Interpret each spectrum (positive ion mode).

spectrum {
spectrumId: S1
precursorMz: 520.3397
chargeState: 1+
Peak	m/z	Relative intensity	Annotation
1	86.0971	5.0	C5H12N+
2	97.0681	3.5
3	104.1080	28.8	C5H14NO+
4	123.0434	7.6
5	123.0816	3.3
6	125.0018	6.3
7	137.0580	4.1
8	137.0955	3.1
9	139.0056	4.5
10	153.0228	3.6
11	179.0717	3.1
12	179.1040	3.2
13	181.0846	4.1
14	183.0624	3.0
15	184.0740	100.0	C5H15NO4P+
16	185.0772	6.9
17	193.0816	3.3
18	197.0797	3.8
19	223.0951	2.9
20	255.1186	5.2
21	258.1110	2.9
22	267.1175	3.5
23	277.1075	3.1
24	277.1390	3.1
25	277.1820	4.4	C17H25O3+
26	337.2699	3.8
27	502.3311	5.0	C26H49NO6P+
28	520.3401	17.7	C26H51NO7P+ (precursor)
}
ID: Level 3: LPC 18:2 | C26H50NO7P | [M+H]+. RT 6.8 min.

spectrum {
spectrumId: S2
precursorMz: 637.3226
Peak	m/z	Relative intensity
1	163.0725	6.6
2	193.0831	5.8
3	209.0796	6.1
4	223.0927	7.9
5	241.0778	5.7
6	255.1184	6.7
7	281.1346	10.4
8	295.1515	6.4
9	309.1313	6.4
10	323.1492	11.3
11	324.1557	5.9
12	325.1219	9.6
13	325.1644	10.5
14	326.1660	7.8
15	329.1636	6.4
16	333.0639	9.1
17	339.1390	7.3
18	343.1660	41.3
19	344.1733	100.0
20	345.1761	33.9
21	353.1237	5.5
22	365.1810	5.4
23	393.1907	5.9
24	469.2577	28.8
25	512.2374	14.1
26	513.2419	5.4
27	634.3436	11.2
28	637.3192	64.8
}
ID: No confident match or formula. RT 4.4 min.

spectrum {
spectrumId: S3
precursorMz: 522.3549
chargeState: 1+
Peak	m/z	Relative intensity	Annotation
1	86.0975	6.3	C5H12N+
2	104.1073	32.7	C5H14NO+
3	111.0813	3.6
4	123.0436	5.5
5	123.0826	5.5
6	124.9999	5.5	C2H6O4P+
7	135.1166	3.3
8	137.0581	5.6
9	165.0921	3.2
10	166.0637	4.6	C5H13NO3P+
11	169.0901	3.7
12	179.0700	3.4
13	179.1045	4.5
14	181.0864	5.4
15	184.0739	100.0	C5H15NO4P+
16	185.0769	4.5
17	195.0992	4.6
18	197.0813	3.5
19	209.0790	6.5
20	223.0969	4.0	C12H15O4+
21	235.1338	3.4
22	237.1132	4.5
23	239.0911	3.9
24	251.1263	3.5
25	279.1227	3.1
26	295.1169	3.1
27	313.1598	4.0
28	522.3513	14.2	C26H53NO7P+ (precursor)
}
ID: Level 3: LPC 18:1 | C26H52NO7P | [M+H]+. RT 7.2 min.

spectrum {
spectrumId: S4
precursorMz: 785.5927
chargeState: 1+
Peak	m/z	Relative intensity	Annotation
1	135.1170	3.4
2	147.1170	2.8
3	161.1333	2.2
4	175.1487	2.2
5	195.1383	1.5
6	209.1529	1.6
7	215.1797	2.2
8	221.1547	3.0
9	235.1699	1.6
10	243.2099	1.5
11	247.1698	2.7
12	261.1857	2.8
13	309.2583	5.5	C23H33+
14	310.2629	1.8
15	321.2581	3.6
16	337.2540	3.8
17	339.2697	16.3	C24H35O+
18	340.2728	3.6
19	355.2635	13.1	C24H35O2+
20	356.2677	4.2
21	357.2796	100.0	C24H37O2+
22	358.2822	27.3
23	359.2846	3.0
24	373.2744	16.1	C24H37O3+
25	374.2775	4.5
26	375.2878	6.2
27	391.2845	7.7	C24H39O4+
28	392.2850	1.5
}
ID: Composition C48H81O8+; not identified further. Likely class: Steroids and steroid derivatives. Estimated probability 1.00. RT 6.1 min.
Possible structures for C24H40O4 [2M+H]+ (probability): Deoxycholic acid, CC(CCC(=O)O)C1CCC2C3CCC4CC(O)CCC4(C)C3CC(O)C12C: 30% | ChenoDeoxyCholic acid, CC(CCC(=O)O)C1CCC2C3C(O)CC4CC(O)CCC4(C)C3CCC12C: 13% | Hyodeoxycholic acid, CC(CCC(=O)O)C1CCC2C3CC(O)C4CC(O)CCC4(C)C3CCC12C: 5% | CC(CCC(=O)O)C1CCC2C3CCC4CC(O)CCC4(C)C3C(O)CC12C: 4% | 1beta,3alpha-Dihydroxy-5beta-cholan-24-oic Acid, CC(CCC(=O)O)C1CCC2C3CCC4CC(O)CC(O)C4(C)C3CCC12C: 3% | not listed: 45%

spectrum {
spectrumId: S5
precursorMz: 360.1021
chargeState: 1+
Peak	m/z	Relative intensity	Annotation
1	120.0807	9.1
2	122.0586	19.5
3	123.0464	6.2
4	123.0806	10.4
5	129.1016	5.2
6	130.0876	5.5
7	134.0500	16.9
8	139.0078	8.8
9	139.0629	6.7
10	149.0714	100.0	C8H9N2O+
11	150.0553	19.7	C8H8NO2+
12	151.0573	6.4
13	152.0679	5.3
14	162.0594	5.7
15	163.0618	6.1
16	167.0699	5.2
17	177.0634	5.8
18	179.0289	5.1
19	180.0124	9.4
20	180.0376	18.1
21	180.0657	11.5	C9H10NO3+
22	181.0747	15.3
23	203.1081	5.1
24	212.0374	99.9
25	213.0408	5.2
26	312.1032	5.9
27	327.1227	37.4	C17H17N3O4+•
28	360.1061	13.5	C17H18N3O4S+ (precursor)
}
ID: [M+H]+ of C17H17N3O4S. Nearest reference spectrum Omeprazole sulfide 5-carboxylic acid, COc1ccc2[nH]c(SCc3ncc(C(=O)O)c(OC)c3C)nc2c1; the fit is partial, so an isomer is as likely. RT 3.6 min.

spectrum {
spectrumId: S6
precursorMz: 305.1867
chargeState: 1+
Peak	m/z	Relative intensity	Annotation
1	95.0861	11.2	C7H11+
2	106.0653	2.3
3	107.0754	2.7
4	108.0821	11.0	C7H10N+
5	109.0649	2.5
6	119.0885	2.5
7	120.0813	11.3	C8H10N+
8	121.0890	7.7
9	122.0972	5.1	C8H12N+
10	123.0423	2.3
11	123.0812	3.6
12	124.0757	21.9	C7H10NO+
13	137.0586	2.4
14	138.0927	16.7	C8H12NO+
15	148.0777	2.4
16	162.0894	4.8
17	166.0861	11.3	C9H12NO2+
18	167.0919	4.8
19	168.1028	5.1	C9H14NO2+
20	169.0848	2.8
21	180.1031	100.0	C10H14NO2+
22	181.1090	10.4
23	190.0477	2.5
24	217.1661	2.9
25	231.1303	3.6
26	245.1642	16.1
27	261.1391	2.5
28	305.1901	3.5	C17H25N2O3+ (precursor)
}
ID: Composition C17H25N2O3+; not identified further. Estimated probability 0.98. RT 4.2 min.

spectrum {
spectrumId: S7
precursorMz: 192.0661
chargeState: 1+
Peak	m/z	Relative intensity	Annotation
1	91.0557	3.5
2	95.0840	2.2
3	104.0473	2.4
4	107.0494	13.7
5	118.0656	9.6	C8H8N+
6	122.0724	2.3
7	128.0500	100.0	C9H6N+
8	129.0527	8.1
9	132.0447	21.6	C8H6NO+
10	135.0457	8.6
11	141.0309	2.0
12	146.0602	82.5	C9H8NO+
13	147.0617	7.5
14	150.0903	2.0
}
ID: [M+H]+, C10H9NO3, O=C(O)CC1C(O)=Nc2ccccc21, (2-oxo-2,3-dihydro-1H-indol-3-yl)acetic acid [level 2]. RT 3.0 min.

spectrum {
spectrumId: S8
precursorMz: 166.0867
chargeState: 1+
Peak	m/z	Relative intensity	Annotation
1	77.0392	8.0
2	79.0547	6.0	C6H7+
3	82.0405	1.9
4	91.0547	11.2	C7H7+ benzyl/tropylium
5	93.0706	8.9	C7H9+
6	95.0499	1.6
7	102.0461	1.0
8	103.0546	94.1	C8H7+
9	104.0582	9.4
10	105.0451	4.1
11	107.0498	1.7
12	110.0350	18.5
13	118.0656	2.0
14	119.0731	2.6
15	120.0812	100.0	C8H10N+ phenylalanine immonium
16	121.0840	11.1
17	136.0147	1.0
}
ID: Phenylalanine, C9H11NO2, [M+H]+, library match (level 2). SMILES NC(Cc1ccccc1)C(=O)O. Compound class: Organic acids and derivatives / Carboxylic acids and derivatives. RT 0.5 min.

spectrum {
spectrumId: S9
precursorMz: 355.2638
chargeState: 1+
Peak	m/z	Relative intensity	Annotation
1	93.0712	24.7
2	95.0858	16.1	C7H11+
3	101.0601	13.1	C5H9O2+
4	105.0708	33.8	C8H9+
5	107.0852	22.8	C8H11+
6	119.0861	40.3	C9H11+
7	121.1014	31.4
8	123.0425	19.7
9	123.0818	29.7
10	131.0830	16.4
11	133.1008	29.7	C10H13+
12	135.0801	19.0	C9H11O+
13	135.1160	16.9
14	145.1018	31.5	C11H13+
15	147.1148	14.7
16	149.1326	14.1	C11H17+
17	157.1026	17.7	C12H13+
18	159.1179	32.7	C12H15+
19	161.1333	31.2	C12H17+
20	173.1335	20.8	C13H17+
21	183.1177	19.8	C14H15+
22	185.1321	20.1
23	199.1473	17.8
24	213.1652	52.1	C16H21+
25	227.1821	16.1
26	245.1574	17.9
27	261.1884	18.2
28	355.2644	100.0	C24H35O2+ (precursor)
}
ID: Composition C24H35O2+; not identified further. Likely class: Steroids and steroid derivatives. Estimated probability 0.99. RT 5.1 min.

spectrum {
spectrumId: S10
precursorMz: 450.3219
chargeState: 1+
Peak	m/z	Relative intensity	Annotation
1	107.0868	12.3	C8H11+
2	109.1019	10.1	C8H13+
3	121.1017	12.8
4	133.1011	11.8	C10H13+
5	135.1172	12.5	C10H15+
6	145.1010	12.8	C11H13+
7	147.1176	22.3	C11H15+
8	149.1330	17.0	C11H17+
9	158.0815	24.1	C7H12NO3+
10	159.1172	13.5	C12H15+
11	161.1332	17.7	C12H17+
12	163.1484	10.9	C12H19+
13	175.1492	23.5	C13H19+
14	177.1272	15.7	C12H17O+
15	189.1645	17.8	C14H21+
16	201.1642	43.2	C15H21+
17	213.1633	12.6
18	215.1795	27.4	C16H23+
19	239.1813	10.0	C18H23+
20	252.1609	10.1	C14H22NO3+
21	254.2027	12.0
22	255.2111	10.4
23	321.2589	37.3	C24H33+
24	322.2621	10.4
25	339.2684	63.4	C24H35O+
26	340.2719	15.0
27	414.2999	100.0	C26H40NO3+
28	415.3029	30.3
}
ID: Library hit: Glycoursodeoxycholic acid; C26H43NO5; [M+H]+; CC(CCC(=O)NCC(=O)O)C1CCC2C3C(O)CC4CC(O)CCC4(C)C3CCC12C. The spectrum does not separate it from glycodeoxycholic acid (CC(CCC(=O)NCC(=O)O)C1CCC2C3CCC4CC(O)CCC4(C)C3CC(O)C12C). Compound class: Steroids and steroid derivatives. RT 5.8 min.

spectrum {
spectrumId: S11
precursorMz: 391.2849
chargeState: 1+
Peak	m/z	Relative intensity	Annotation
1	105.0704	7.7	C8H9+
2	107.0863	10.9	C8H11+
3	109.1016	7.7	C8H13+
4	119.0862	8.7	C9H11+
5	121.1017	9.2
6	133.1022	11.7	C10H13+
7	135.1178	6.8	C10H15+
8	145.1019	62.5	C11H13+
9	146.1051	8.5
10	147.1172	17.3	C11H15+
11	149.1330	24.8	C11H17+
12	159.1177	17.0	C12H15+
13	161.1328	13.7	C12H17+
14	173.1332	7.5	C13H17+
15	185.1329	8.8	C14H17+
16	187.1496	7.6	C14H19+
17	199.1488	28.1	C15H19+
18	201.1641	20.2	C15H21+
19	213.1644	19.6	C16H21+
20	215.1799	22.7	C16H23+
21	227.1801	14.7	C17H23+
22	245.1543	9.4	C16H21O2+
23	309.2583	100.0	C23H33+
24	310.2616	20.4
25	319.2427	11.0	C24H31+
26	337.2534	24.4	C24H33O+
27	355.2637	55.5	C24H35O2+
28	356.2675	11.7
}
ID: Putatively 12-Ketolithocholic acid (C24H38O4, [M+H]+): CC(CCC(=O)O)C1CCC2C3CCC4CC(O)CCC4(C)C3CC(=O)C12C. RT 6.2 min.

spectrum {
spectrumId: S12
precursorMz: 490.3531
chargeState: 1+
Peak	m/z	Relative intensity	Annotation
1	121.0653	6.8	C8H9O+
2	123.0413	3.7
3	123.0795	3.9
4	147.1165	6.2	C11H15+
5	156.1038	5.3
6	159.1171	4.5	C12H15+
7	161.0967	6.5	C11H13O+
8	161.1329	20.0	C12H17+
9	162.1362	3.1
10	165.0930	5.4
11	173.1312	3.2
12	178.1244	6.7
13	187.1487	3.4
14	209.0811	4.8
15	215.1845	3.2
16	255.2126	19.5	C19H27+
17	256.2156	4.2
18	273.2217	61.5	C19H29O+
19	274.2245	10.4
20	383.2957	27.7	C26H39O2+
21	384.2972	7.5
22	412.3208	34.7	C27H42NO2+
23	413.3245	9.6
24	430.3324	100.0	C27H44NO3+
25	431.3354	31.5
26	472.3421	17.1	C29H46NO4+
27	473.3482	3.9
28	490.3541	36.0	C29H48NO5+ (precursor)
}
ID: Ion C29H48NO5+, likely [M+H]+ of C29H47NO5; structure open. Likely class: Steroids and steroid derivatives. Estimated probability 0.94. RT 5.2 min.
Possible structures for C29H47NO5 [M+H]+ (probability): CC(=O)OC1CC(CO)CNC12OC1CC3C4CCC5CC(O)CCC5(C)C4CCC3(C)C1C2C (in silico): 15% | CC(=O)OC1CCC2(C)C(CCC3C2CCC2(C)C3CC3OC4(NCC(CO)CC4O)C(C)C32)C1 (in silico): 3% | not listed: 82%

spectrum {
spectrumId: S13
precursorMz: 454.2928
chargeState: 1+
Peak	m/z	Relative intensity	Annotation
1	95.0857	7.1	C7H11+
2	97.0654	8.6	C6H9O+
3	98.9828	11.2
4	101.0614	7.3
5	107.0867	7.5	C8H11+
6	109.1027	8.4
7	121.1009	7.4
8	123.0417	23.1
9	123.0802	13.2
10	123.1142	8.0
11	137.0598	10.2
12	139.0761	14.1	C8H11O2+
13	155.0086	19.7
14	165.0920	9.6	C10H13O2+
15	179.0679	7.5
16	179.1064	11.4	C11H15O2+
17	181.0865	8.4
18	201.1661	8.4
19	207.1027	6.9	C12H15O3+
20	209.0792	15.9
21	223.0942	7.1
22	235.0965	7.6	C13H15O4+
23	255.1204	8.0
24	267.1216	14.4
25	282.2765	24.9
26	313.2731	100.0	C19H37O3+
27	314.2787	25.7
28	325.1595	6.9
}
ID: lysophosphatidylethanolamine; LPE 16:0; C21H44NO7P; [M+H]+. RT 7.0 min.

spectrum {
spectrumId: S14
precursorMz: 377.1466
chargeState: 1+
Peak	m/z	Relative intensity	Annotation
1	81.0365	2.0
2	84.0828	2.2
3	91.0576	2.1
4	99.0435	2.3	C5H7O2+
5	129.1034	2.2
6	138.0953	2.2
7	139.0095	2.8
8	157.0218	2.0
9	163.0757	2.4
10	170.0729	2.1
11	171.0728	2.2
12	172.0875	24.8	C10H10N3+
13	173.0923	3.2
14	198.0664	6.4	C11H8N3O+
15	200.0801	6.7
16	200.1310	2.3
17	216.0791	12.1
18	225.0818	3.7
19	226.0598	2.1
20	227.0733	2.1
21	233.1621	4.6
22	243.0878	100.0
23	244.0914	14.4
24	319.1895	2.1
25	359.1348	6.7	C17H19N4O5+
26	375.2147	3.7
27	377.1453	28.3	C17H21N4O6+ (precursor)
}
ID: C17H20N4O6, [M+H]+: Riboflavin or an isomer (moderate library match). Cc1cc2nc3c(=O)[nH]c(=O)nc-3n(CC(O)C(O)C(O)CO)c2cc1C. RT 3.3 min.

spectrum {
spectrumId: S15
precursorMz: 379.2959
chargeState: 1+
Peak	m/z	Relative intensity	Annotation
1	81.0711	27.7	C6H9+
2	95.0870	19.6
3	109.1018	19.4	C8H13+
4	123.0802	21.9
5	129.0708	17.9	C10H9+
6	131.0878	16.5
7	137.0972	19.7	C9H13O+
8	143.0865	30.3	C11H11+
9	147.0812	65.7	C10H11O+
10	151.0752	34.1	C9H11O2+
11	157.1013	18.5	C12H13+
12	161.0973	30.0	C11H13O+
13	163.0755	46.0	C10H11O2+
14	171.0797	16.4
15	175.0764	41.2	C11H11O2+
16	175.1120	30.2	C12H15O+
17	185.0966	18.1	C13H13O+
18	189.1284	18.2	C13H17O+
19	199.1116	20.0	C14H15O+
20	203.1078	19.9	C13H15O2+
21	227.1810	35.9
22	245.1894	56.2
23	255.1769	32.7
24	273.1862	40.2
25	344.2583	100.0	C22H34NO2+
26	345.2617	26.2
27	361.2855	85.4	C22H37N2O2+
28	362.2856	27.6
}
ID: Best ion formula, uncertain: C22H39N2O3+. Estimated probability 0.54. RT 5.4 min.

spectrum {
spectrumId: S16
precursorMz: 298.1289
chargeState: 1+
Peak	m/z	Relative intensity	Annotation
1	85.0288	6.4	C4H5O2+
2	87.0321	7.7
3	91.0550	17.9	C7H7+
4	103.0547	11.3	C8H7+
5	105.0698	7.9	C8H9+
6	107.0506	6.5
7	112.0393	8.2	C5H6NO2+
8	120.0820	53.0	C8H10N+
9	130.0652	20.7	C9H8N+
10	131.0578	24.6
11	132.0814	31.4	C9H10N+
12	133.0858	5.5
13	134.0971	11.8	C9H12N+
14	144.0805	17.1	C10H10N+
15	145.0852	7.1
16	153.0723	4.7
17	156.0803	21.1	C11H10N+
18	162.0935	13.3
19	170.0962	8.0	C12H12N+
20	174.0903	11.8
21	198.0920	9.1	C13H12NO+
22	216.1017	16.6	C13H14NO2+
23	234.1131	100.0	C13H16NO3+
24	235.1165	19.8
25	244.0958	7.7
26	262.1075	39.6	C14H16NO4+
27	263.1104	10.4
28	280.1171	13.6
}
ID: Ion C14H20NO6+, likely [M+H]+ of C14H19NO6; structure open. Likely class: Carboxylic acids and derivatives. Estimated probability 0.98. RT 0.6 min.
Possible structures for C14H19NO6 [M+H]+ (probability): O=C(O)C(Cc1ccccc1)NCC1(O)OCC(O)C1O: 28% | O=CC(NC(Cc1ccccc1)C(=O)O)C(O)C(O)CO (in silico): 5% | O=C(O)C(Cc1ccccc1)N=CC(O)C(O)C(O)CO (in silico): 3% | not listed: 64%

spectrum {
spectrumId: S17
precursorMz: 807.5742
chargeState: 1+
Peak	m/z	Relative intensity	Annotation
1	357.2791	12.8
2	358.2842	3.6
3	415.1969	1.5
4	415.2826	100.0	C24H40NaO4+
5	416.2861	28.5
6	417.2877	4.3
7	431.2473	1.2
8	433.2937	4.9	C24H42NaO5+
9	434.2972	1.6
10	449.2594	1.3
11	608.4193	2.8
12	608.9230	2.7
13	609.4233	1.1
14	805.5293	1.9
}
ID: Composition C48H80NaO8+; not identified further. Likely class: Steroids and steroid derivatives. Estimated probability 1.00. RT 6.5 min.

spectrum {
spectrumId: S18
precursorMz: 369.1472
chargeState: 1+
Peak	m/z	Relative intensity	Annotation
1	107.0865	6.8	C8H11+
2	115.0579	4.7
3	123.0438	31.9
4	123.0804	20.1
5	130.0674	7.7
6	132.0809	12.7	C9H10N+
7	139.0075	5.9
8	139.0776	6.5
9	142.0641	7.9
10	144.0808	16.3	C10H10N+
11	146.0607	44.4	C9H8NO+
12	151.0738	5.0
13	159.0919	41.9	C10H11N2+
14	165.0554	6.8	C9H9O3+
15	173.0833	5.0
16	188.0713	100.0	C11H10NO2+
17	189.0732	8.6
18	195.1031	7.2
19	205.0986	5.6	C11H13N2O2+
20	209.0782	22.4
21	221.1133	6.3
22	225.0732	6.1
23	279.1194	5.9
24	295.1463	4.5	C18H19N2O2+
25	321.0496	4.6
26	323.1418	5.2
27	367.1703	5.0
28	367.2122	5.9
}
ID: Ion C20H21N2O5+, likely [M+H]+ of C20H20N2O5; structure open. Likely class: Carboxylic acids and derivatives. Estimated probability 0.94. RT 4.3 min.
Possible structures for C20H20N2O5 [M+H]+ (probability): O=C(CCc1ccc(O)c(O)c1)NC(Cc1c[nH]c2ccccc12)C(=O)O (in silico): 20% | not listed: 80%

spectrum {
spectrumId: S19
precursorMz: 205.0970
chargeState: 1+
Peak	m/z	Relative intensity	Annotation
1	79.0528	2.6
2	81.0722	2.6
3	91.0554	11.3	C7H7+
4	105.0689	4.6
5	115.0549	26.4	C9H7+
6	116.0598	2.3
7	117.0585	18.0	C8H7N+•
8	118.0660	100.0	C8H8N+
9	119.0675	12.8
10	130.0650	15.1	C9H8N+ indolylmethyl (quinolinium)
11	132.0808	18.2	C9H10N+
12	133.0848	4.7
13	140.0483	3.5
14	142.0647	21.5	C10H8N+
15	143.0740	41.3	C10H9N+•
16	144.0464	3.2
17	144.0806	40.3	C10H10N+
18	145.0905	3.8
19	146.0604	66.9	C9H8NO+
20	147.0636	5.8
21	155.0611	3.7
22	159.0922	14.5	C10H11N2+ tryptophan immonium
23	160.0739	3.4
24	160.0944	2.8
25	170.0605	21.6	C11H8NO+
26	171.0654	3.6
27	188.0707	11.5	C11H10NO2+
28	189.0739	4.0
}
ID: Level 2: Tryptophan | C11H12N2O2 | [M+H]+ | c1ccc2[nH]cc(CC(N)C(=O)O)c2c1. RT 0.9 min.

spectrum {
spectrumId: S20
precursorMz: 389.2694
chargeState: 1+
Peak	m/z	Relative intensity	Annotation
1	105.0703	25.9	C8H9+
2	123.0804	22.2
3	133.1014	26.8	C10H13+
4	143.0855	28.5	C11H11+
5	145.1020	25.2	C11H13+
6	157.1005	36.2
7	159.1180	21.8	C12H15+
8	161.0941	21.1
9	171.1187	27.5
10	183.1183	32.3	C14H15+
11	185.1320	30.2
12	197.1324	38.5	C15H17+
13	199.1480	34.6	C15H19+
14	209.1348	21.2
15	211.1488	30.4	C16H19+
16	227.1428	41.3	C16H19O+
17	229.1593	27.7	C16H21O+
18	235.1495	22.5
19	243.1386	29.9	C16H19O2+
20	245.1519	22.4
21	253.1625	20.6
22	307.2421	26.2	C23H31+
23	311.2021	21.8	C21H27O2+
24	317.2273	39.0	C24H29+
25	335.2382	100.0	C24H31O+
26	353.2486	99.9	C24H33O2+
27	354.2510	26.4
28	371.2594	40.2	C24H35O3+
}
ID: Composition C24H37O4+; not identified further. Likely class: Steroids and steroid derivatives. Estimated probability 1.00. RT 5.4 min.

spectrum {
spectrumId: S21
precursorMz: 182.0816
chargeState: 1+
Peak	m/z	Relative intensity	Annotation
1	65.0384	1.5	C5H5+
2	77.0387	4.6	C6H5+ phenyl
3	79.0537	1.4
4	91.0548	100.0	C7H7+ benzyl/tropylium
5	92.0590	5.7
6	94.0417	1.6
7	95.0496	38.9	C6H7O+
8	96.0541	1.7
9	97.9676	1.4
10	103.0542	4.6	C8H7+
11	105.0455	1.8
12	107.0493	17.4	C7H7O+ hydroxybenzyl
13	108.0523	2.7
14	108.0835	2.1
15	109.0661	3.8	C7H9O+
16	113.0813	4.0
17	118.0659	8.8	C8H8N+
18	119.0496	56.1	C8H7O+
19	120.0534	8.2
20	123.0445	38.4
21	123.0809	7.1
22	124.0486	3.4
23	135.0704	1.9
24	136.0758	48.9	C8H10NO+ tyrosine immonium
25	137.0794	6.3
26	147.0446	5.9	C9H7O2+
27	148.0476	2.8
28	165.0556	2.4	C9H9O3+
}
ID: Putatively Tyrosine (C9H11NO3, [M+H]+): NC(Cc1ccc(O)cc1)C(=O)O. RT 0.4 min.

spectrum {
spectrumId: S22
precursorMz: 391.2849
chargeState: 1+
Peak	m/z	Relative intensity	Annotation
1	105.0704	10.1	C8H9+
2	107.0862	11.6	C8H11+
3	119.0860	10.5	C9H11+
4	121.1015	9.7
5	133.1019	15.7	C10H13+
6	135.1173	8.4	C10H15+
7	145.1012	15.3	C11H13+
8	147.1169	19.3	C11H15+
9	157.1005	8.7
10	159.1175	19.6	C12H15+
11	161.1324	21.1	C12H17+
12	171.1174	8.8	C13H15+
13	173.1330	8.5	C13H17+
14	185.1324	12.2	C14H17+
15	187.1476	7.0
16	189.1646	6.9	C14H21+
17	193.1235	7.1	C12H17O2+
18	199.1484	10.7	C15H19+
19	207.1381	7.6	C13H19O2+
20	213.1646	35.2	C16H21+
21	215.1798	7.6	C16H23+
22	227.1801	7.7	C17H23+
23	245.1545	10.9	C16H21O2+
24	247.1692	9.3	C16H23O2+
25	261.1845	8.3	C17H25O2+
26	337.2539	11.0	C24H33O+
27	355.2634	100.0	C24H35O2+
28	356.2677	20.6
}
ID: [M+H-H2O]+ of cholic acid (C24H40O5); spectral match. CC(CCC(=O)O)C1CCC2C3C(O)CC4CC(O)CCC4(C)C3CC(O)C12C Could also be 1,3,12-Trihydroxycholan-24-oic acid (CC(CCC(=O)O)C1CCC2C3CCC4CC(O)CC(O)C4(C)C3CC(O)C12C). (Lipids and lipid-like molecules / Steroids and steroid derivatives). RT 5.7 min.

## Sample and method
Study organism: Homo sapiens
Instrument: maXis
Method: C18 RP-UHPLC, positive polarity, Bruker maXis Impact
Extract: ethanol
Data set: CIAO C18-LC-MS/MS Positive Polarity
